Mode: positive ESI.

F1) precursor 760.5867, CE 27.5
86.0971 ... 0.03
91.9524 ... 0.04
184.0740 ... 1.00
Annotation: Fragments are those of a phosphatidylcholine. Mass fits PC 34:1, C42H82NO8P, as [M+H]+. Sum composition; the individual chains are not resolved. RT = 13.4 min.
Fragment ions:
  184.0740 C5H15NO4P+

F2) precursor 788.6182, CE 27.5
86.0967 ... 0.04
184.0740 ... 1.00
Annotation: C44H87NO8P+; most likely C44H86NO8P as [M+H]+. No structure assigned. Class: Glycerophospholipids. Estimated probability 0.98. RT = 13.5 min.
Fragment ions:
  184.0740 C5H15NO4P+

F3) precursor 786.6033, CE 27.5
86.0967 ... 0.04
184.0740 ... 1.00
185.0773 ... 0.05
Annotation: Ion formula C44H85NO8P+; adduct and structure open. Class: Glycerophospholipids. Estimated probability 1.00. RT = 13.5 min.
Fragment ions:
  184.0740 C5H15NO4P+

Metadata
Instrument: Thermo Q Exactive Orbitrap
Study design: Mice on different diets (control, high-fat diet, linoleic acid-enriched diet) were treated with dimethyl fumarate or vehicle in an EAE model of multiple sclerosis. Plasma lipidomics tests how diet changes the response to dimethyl fumarate.
Run type: pooled QC
Run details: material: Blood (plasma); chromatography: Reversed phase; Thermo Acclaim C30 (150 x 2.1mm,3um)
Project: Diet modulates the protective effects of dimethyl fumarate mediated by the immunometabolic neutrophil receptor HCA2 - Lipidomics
